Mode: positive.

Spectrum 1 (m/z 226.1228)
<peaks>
- 84.960 | 60
- 90.977 | 109
- 91.054 | 999 "C7H7+"
- 162.008 | 114
- 181.101 | 111 "C14H13+ (CH3NO lost)"
- 226.122 | 128 "C15H16NO+ precursor"
</peaks>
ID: The ion is C15H16NO+. RT = 5.1 min

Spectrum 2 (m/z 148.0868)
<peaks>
- 64.928 | 36
- 66.034 | 73 "C4H4N+ (C4H6N2 lost)"
- 67.029 | 7 "C3H3N2+ (C5H7N lost)"
- 80.050 | 16 "C5H6N+ (C3H4N2 lost)"
- 105.954 | 8
- 107.060 | 173 "C6H7N2+ (C2H3N lost)"
- 108.055 | 14 "C5H6N3+ (C3H4 lost)"
- 121.076 | 26 "C7H9N2+ (HCN lost)"
- 123.964 | 116
- 124.968 | 85
- 125.071 | 16
- 148.087 | 999 "C8H10N3+ precursor"
</peaks>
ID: The ion is C8H10N3+. Possibly formed in the source. RT = 11.8 min

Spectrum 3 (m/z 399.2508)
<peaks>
- 55.055 | 291 "C4H7+"
- 57.070 | 874 "C4H9+ (*CCCC)"
- 66.091 | 43
- 83.086 | 351 "C6H11+"
- 98.984 | 198 "H4O4P+"
- 101.096 | 444 "C6H13O+ (*CCOCCCC)"
- 125.000 | 97 "C2H6O4P+"
- 139.828 | 43
- 143.010 | 196 "C2H8O5P+"
- 169.188 | 42
- 188.874 | 46
- 195.937 | 54
- 199.073 | 999 "C6H16O5P+"
- 299.161 | 235 "C12H28O6P+ (*OP(=O)(OCCOCCCC)OCCOCCCC)"
</peaks>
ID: Tri(butoxyethyl)phosphate, CCCCOCCOP(=O)(OCCOCCCC)OCCOCCCC; C18H39O7P, [M+H]+. No standard was run. Class: Organic phosphoric acids and derivatives. RT = 6.6 min.
Possible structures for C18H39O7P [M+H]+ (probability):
  Tri(butoxyethyl)phosphate, CCCCOCCOP(=O)(OCCOCCCC)OCCOCCCC: 0.97
  something else: 0.03

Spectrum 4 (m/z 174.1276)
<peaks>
- 58.948 | 25
- 95.938 | 31
- 118.065 | 33 "C8H8N+ (C4H8 lost)"
- 132.081 | 196 "C9H10N+ (C3H6 lost)"
- 151.939 | 57
- 174.128 | 999 "C12H16N+ precursor"
</peaks>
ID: C12H16N+; most likely C12H15N as [M+H]+. No structure assigned. RT = 9.2 min

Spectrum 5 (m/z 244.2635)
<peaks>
- 57.070 | 164 "C4H9+"
- 59.973 | 18
- 62.060 | 325 "C2H8NO+"
- 71.086 | 145 "C5H11+"
- 85.101 | 79 "C6H13+"
- 244.264 | 999 "C15H34NO+ precursor"
</peaks>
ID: C15H34NO+; most likely C15H33NO as [M+H]+. No structure assigned. RT = 5.2 min.
Possible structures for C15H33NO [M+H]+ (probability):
  2-(tridecan-2-ylamino)ethanol, CCCCCCCCCCCC(C)NCCO: 0.16
  something else: 0.84

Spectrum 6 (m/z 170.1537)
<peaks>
- 60.045 | 254 "C2H6NO+"
- 69.070 | 398 "C5H9+"
- 111.092 | 62
- 111.117 | 194 "C8H15+ (C2H5NO lost)"
- 128.143 | 999 "C8H18N+ (C2H2O lost)"
- 128.951 | 85
- 146.961 | 70
- 170.154 | 579 "C10H20NO+ precursor"
</peaks>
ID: The ion is C10H20NO+. RT = 11.8 min

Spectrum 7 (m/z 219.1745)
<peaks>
- 57.070 | 205 "C4H9+"
- 82.945 | 35
- 154.973 | 22
- 163.112 | 15 "C11H15O+ (C4H8 lost)"
- 172.953 | 18
- 203.143 | 18 "C14H19O+ (CH4 lost)"
- 219.174 | 999 "C15H23O+ precursor"
</peaks>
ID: C15H23O+; most likely C15H22O as [M+H]+. No structure assigned. RT = 6.6 min.
Possible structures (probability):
  3,5-Di-tert-butylbenzaldehyde, CC(C)(C)c1cc(C=O)cc(C(C)(C)C)c1 as [M+H]+: 0.37
  3,5-Di-tert-butyl-4-hydroxybenzyl alcohol, CC(C)(C)c1cc(CO)cc(C(C)(C)C)c1O as [M+H-H2O]+: 0.05
  something else: 0.58

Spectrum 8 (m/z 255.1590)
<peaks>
- 57.070 | 93 "C4H9+"
- 95.086 | 66 "C7H11+"
- 109.101 | 239 "C8H13+"
- 137.096 | 100 "C9H13O+"
- 139.075 | 127 "C8H11O2+"
- 149.132 | 109 "C11H17+"
- 151.148 | 104 "C11H19+"
- 167.143 | 79 "C11H19O+ (C3H4O3 lost)"
- 195.138 | 999 "C12H19O2+ (C2H4O2 lost)"
- 196.142 | 69
- 232.928 | 69
- 255.159 | 63 "C14H23O4+ precursor"
</peaks>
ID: C14H23O4+; most likely C14H22O4 as [M+H]+. No structure assigned. RT = 4.8 min

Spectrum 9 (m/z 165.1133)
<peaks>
- 66.034 | 60 "C4H4N+ (C4H9N3 lost)"
- 83.060 | 542 "C4H7N2+ (C4H6N2 lost)"
- 107.060 | 624 "C6H7N2+ (C2H6N2 lost)"
- 123.092 | 71 "C7H11N2+ (CH2N2 lost)"
- 124.087 | 589 "C6H10N3+ (C2H3N lost)"
- 125.071 | 76
- 125.082 | 300 "C5H9N4+ (C3H4 lost)"
- 142.967 | 72
- 147.092 | 49
- 148.087 | 999 "C8H10N3+ (NH3 lost)"
- 149.082 | 61 "C7H9N4+ (CH4 lost)"
- 165.113 | 865 "C8H13N4+ precursor"
</peaks>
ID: The ion is C8H13N4+. RT = 11.8 min

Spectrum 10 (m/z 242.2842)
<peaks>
- 57.070 | 141 "C4H9+"
- 71.086 | 169 "C5H11+"
- 113.000 | 35
- 130.159 | 64 "C8H20N+"
- 242.284 | 999 "C16H36N+ precursor"
</peaks>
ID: The ion is C16H36N+. Class: Organonitrogen compounds. RT = 5.3 min

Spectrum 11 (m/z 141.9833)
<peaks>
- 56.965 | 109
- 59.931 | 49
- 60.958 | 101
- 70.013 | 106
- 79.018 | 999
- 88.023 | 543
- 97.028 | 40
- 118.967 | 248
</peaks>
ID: Unknown. RT = 6.5 min

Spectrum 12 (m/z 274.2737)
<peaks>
- 51.039 | 16
- 70.065 | 29 "C4H8N+"
- 80.948 | 73
- 88.076 | 112 "C4H10NO+"
- 91.027 | 15
- 106.086 | 33 "C4H12NO2+"
- 114.114 | 16
- 198.782 | 19
- 256.263 | 30 "C16H34NO+ (H2O lost)"
- 274.274 | 999 "C16H36NO2+ precursor"
</peaks>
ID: The ion is C16H36NO2+. RT = 11.8 min.
Possible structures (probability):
  Palmitic acid, CCCCCCCCCCCCCCCC(=O)O as [M+NH4]+: 0.30
  Lauryldiethanolamine, CCCCCCCCCCCCN(CCO)CCO as [M+H]+: 0.13
  something else: 0.57

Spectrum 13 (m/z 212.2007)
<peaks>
- 55.055 | 161 "C4H7+"
- 57.070 | 90 "C4H9+"
- 60.045 | 352 "C2H6NO+"
- 69.070 | 239 "C5H9+"
- 83.086 | 516 "C6H11+"
- 91.054 | 560 "C7H7+"
- 97.101 | 513 "C7H13+"
- 111.117 | 57 "C8H15+"
- 129.048 | 100
- 145.043 | 129
- 153.164 | 110 "C11H21+ (C2H5NO lost)"
- 170.190 | 724 "C11H24N+ (C2H2O lost)"
- 195.132 | 74
- 212.201 | 999 "C13H26NO+ precursor"
</peaks>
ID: The ion is C13H26NO+. RT = 11.8 min

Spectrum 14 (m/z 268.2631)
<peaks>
- 55.055 | 172 "C4H7+"
- 57.070 | 248 "C4H9+"
- 60.045 | 260 "C2H6NO+"
- 69.070 | 489 "C5H9+"
- 71.086 | 132 "C5H11+"
- 83.086 | 354 "C6H11+"
- 85.101 | 103 "C6H13+"
- 90.977 | 205
- 97.101 | 236 "C7H13+"
- 111.117 | 152 "C8H15+"
- 125.132 | 86 "C9H17+"
- 158.964 | 79
- 226.253 | 563 "C15H32N+ (C2H2O lost)"
- 268.263 | 999 "C17H34NO+ precursor"
</peaks>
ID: Best ion formula, uncertain: C17H34NO+. RT = 11.8 min

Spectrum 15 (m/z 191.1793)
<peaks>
- 57.070 | 43 "C4H9+"
- 69.070 | 52 "C5H9+"
- 83.085 | 171 "C6H11+"
- 93.070 | 61 "C7H9+ (C7H14 lost)"
- 107.086 | 192 "C8H11+ (C6H12 lost)"
- 109.101 | 46 "C8H13+ (C6H10 lost)"
- 121.101 | 216 "C9H13+ (C5H10 lost)"
- 135.117 | 999 "C10H15+ (C4H8 lost)"
- 149.132 | 90 "C11H17+ (C3H6 lost)"
- 191.179 | 322 "C14H23+ precursor"
</peaks>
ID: The ion is C14H23+. RT = 5.5 min

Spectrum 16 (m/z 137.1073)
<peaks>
- 51.053 | 14
- 56.050 | 15 "C3H6N+ (C5H7N lost)"
- 95.060 | 32 "C5H7N2+ (C3H6 lost)"
- 96.045 | 22
- 96.056 | 16
- 96.081 | 30 "C6H10N+ (C2H3N lost)"
- 97.040 | 21
- 97.076 | 32 "C5H9N2+ (C3H4 lost)"
- 108.081 | 17 "C7H10N+ (CH3N lost)"
- 109.076 | 75 "C6H9N2+ (C2H4 lost)"
- 110.071 | 23
- 110.079 | 15
- 110.096 | 19 "C7H12N+ (HCN lost)"
- 137.107 | 999 "C8H13N2+ precursor"
</peaks>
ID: The ion is C8H13N2+. RT = 11.7 min

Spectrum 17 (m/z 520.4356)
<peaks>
- 57.070 | 114 "C4H9+"
- 71.086 | 52 "C5H11+"
- 105.892 | 54
- 149.060 | 122 "C9H9O2+"
- 169.834 | 57
- 177.054 | 999 "C10H9O3+"
- 233.118 | 77
- 240.158 | 52
- 268.753 | 56
- 305.819 | 53
- 499.551 | 55
</peaks>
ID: C32H58NO4+; most likely C32H54O4 as [M+NH4]+. No structure assigned. RT = 10.1 min

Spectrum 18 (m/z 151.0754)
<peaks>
- 79.054 | 50 "C6H7+ (C3H4O2 lost)"
- 87.004 | 146
- 88.004 | 118
- 97.010 | 64
- 105.070 | 999 "C8H9+ (CH2O2 lost)"
- 106.073 | 48
- 111.020 | 47
- 113.963 | 45
- 123.080 | 50 "C8H11O+ (CO lost)"
- 133.065 | 555 "C9H9O+ (H2O lost)"
- 151.075 | 736 "C9H11O2+ precursor"
</peaks>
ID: C9H11O2+; most likely C9H10O2 as [M+H]+. No structure assigned. RT = 6.1 min.
Possible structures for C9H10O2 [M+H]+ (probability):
  Hydrocinnamic acid, O=C(O)CCc1ccccc1: 0.30
  CC(=O)c1cc(C)ccc1O: 0.05
  something else: 0.65

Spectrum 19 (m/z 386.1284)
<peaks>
- 94.984 | 69
- 108.045 | 77 "C6H6NO+"
- 185.958 | 65
- 223.086 | 75
- 229.108 | 712 "C12H13N4O+"
- 230.117 | 119
- 231.123 | 279 "C12H15N4O+"
- 237.275 | 67
- 241.804 | 72
- 293.067 | 80 "C15H9N4O3+ (C3H11NS lost)"
- 314.221 | 70
- 377.870 | 71
- 378.117 | 73
- 386.129 | 999 "C18H20N5O3S+ precursor"
</peaks>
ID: C18H20N5O3S+; most likely C18H19N5O3S as [M+H]+. No structure assigned. Class: Benzene and substituted derivatives. RT = 5.2 min.
Possible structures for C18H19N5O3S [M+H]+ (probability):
  Nc1ccc(S(=O)(=O)Nc2nc3ccccc3nc2N2CCOCC2)cc1: 0.11
  something else: 0.89

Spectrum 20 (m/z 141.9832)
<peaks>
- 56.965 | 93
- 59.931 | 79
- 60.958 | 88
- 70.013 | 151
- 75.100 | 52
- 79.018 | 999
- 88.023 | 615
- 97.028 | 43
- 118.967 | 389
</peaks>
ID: Not annotated. RT = 7.1 min

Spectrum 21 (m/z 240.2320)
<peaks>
- 55.055 | 75 "C4H7+"
- 57.070 | 56 "C4H9+"
- 60.045 | 253 "C2H6NO+"
- 64.978 | 51
- 69.070 | 489 "C5H9+"
- 83.086 | 316 "C6H11+"
- 85.101 | 63 "C6H13+"
- 90.977 | 83
- 97.101 | 249 "C7H13+"
- 111.117 | 302 "C8H15+"
- 125.133 | 52 "C9H17+"
- 158.964 | 216
- 198.221 | 515 "C13H28N+ (C2H2O lost)"
- 240.232 | 999 "C15H30NO+ precursor"
</peaks>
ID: The ion is C15H30NO+. RT = 11.8 min

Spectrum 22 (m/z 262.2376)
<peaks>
- 64.978 | 37
- 65.916 | 30
- 74.060 | 42 "C3H8NO+"
- 90.977 | 248
- 122.081 | 46 "C4H12NO3+"
- 214.217 | 490 "C13H28NO+ (CH4O2 lost)"
- 262.237 | 999 "C14H32NO3+ precursor"
</peaks>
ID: The ion is C14H32NO3+. Class: Organonitrogen compounds. RT = 4.4 min.
Possible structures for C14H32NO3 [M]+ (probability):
  CCCCCCCCCC[N+](O)(CCO)CCO (in silico): 0.15
  something else: 0.85

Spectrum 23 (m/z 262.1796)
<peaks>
- 57.070 | 72 "C4H9+"
- 58.066 | 274 "C3H8N+"
- 149.060 | 20 "C9H9O2+"
- 161.096 | 20 "C11H13O+"
- 164.107 | 11 "C10H14NO+ (C6H10O lost)"
- 165.091 | 20 "C10H13O2+ (C6H11N lost)"
- 189.091 | 77 "C12H13O2+ (C4H11N lost)"
- 205.122 | 21 "C13H17O2+ (C3H7N lost)"
- 206.117 | 24 "C12H16NO2+ (C4H8 lost)"
- 245.155 | 33
- 262.180 | 999 "C16H24NO2+ precursor"
</peaks>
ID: The ion is C16H24NO2+. RT = 11.8 min

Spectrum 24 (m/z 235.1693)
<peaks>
- 57.070 | 189 "C4H9+"
- 57.997 | 31
- 106.993 | 42
- 113.131 | 40
- 125.021 | 40
- 136.046 | 37
- 138.184 | 37
- 152.967 | 36
- 179.107 | 324 "C11H15O2+ (C4H8 lost)"
- 235.169 | 999 "C15H23O2+ precursor"
</peaks>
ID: C15H23O2+; most likely C15H22O2 as [M+H]+. No structure assigned. RT = 6.3 min.
Possible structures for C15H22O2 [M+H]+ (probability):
  3,5-Ditert-butyl-4-hydroxybenzaldehyde, CC(C)(C)c1cc(C=O)cc(C(C)(C)C)c1O: 0.45
  3,5-Di-tert-butylsalicylaldehyde, CC(C)(C)c1cc(C=O)c(O)c(C(C)(C)C)c1: 0.07
  butan-2-yl 4-tert-butylbenzoate, CCC(C)OC(=O)c1ccc(C(C)(C)C)cc1: 0.04
  something else: 0.44

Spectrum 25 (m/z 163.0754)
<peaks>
- 100.024 | 206
- 105.034 | 999 "C7H5O+ (C3H6O lost)"
- 113.964 | 45
- 118.035 | 99
- 131.974 | 43
- 163.075 | 224 "C10H11O2+ precursor"
</peaks>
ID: The ion is C10H11O2+. RT = 6.5 min.
Possible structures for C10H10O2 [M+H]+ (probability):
  Benzoylacetone, CC(=O)CC(=O)c1ccccc1: 0.41
  Allyl benzoate, C=CCOC(=O)c1ccccc1: 0.10
  something else: 0.49

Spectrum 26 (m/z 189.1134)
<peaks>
- 73.029 | 35
- 80.948 | 173
- 84.988 | 21
- 104.008 | 51
- 106.904 | 28
- 107.060 | 35 "C6H7N2+ (C4H6N2 lost)"
- 147.091 | 32 "C9H11N2+ (CH2N2 lost)"
- 148.087 | 157 "C8H10N3+ (C2H3N lost)"
- 149.071 | 52
- 149.082 | 40 "C7H9N4+ (C3H4 lost)"
- 164.039 | 24
- 172.087 | 182 "C10H10N3+ (NH3 lost)"
- 179.928 | 23
- 189.114 | 999 "C10H13N4+ precursor"
</peaks>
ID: The ion is C10H13N4+. Possibly formed in the source. RT = 11.7 min

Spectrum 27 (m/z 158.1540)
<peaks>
- 57.070 | 122 "C4H9+"
- 102.091 | 447 "C5H12NO+ (C4H8 lost)"
- 158.154 | 999 "C9H20NO+ precursor"
</peaks>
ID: C9H20NO+; most likely C9H19NO as [M+H]+. No structure assigned. RT = 4.6 min

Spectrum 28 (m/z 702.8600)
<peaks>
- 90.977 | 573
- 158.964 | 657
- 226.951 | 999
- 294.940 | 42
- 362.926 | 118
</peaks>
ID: Unknown. RT = 11.8 min

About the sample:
Mass spectrometer: Q Exactive
Run type: blank
Title: Fecal characterization test dataset
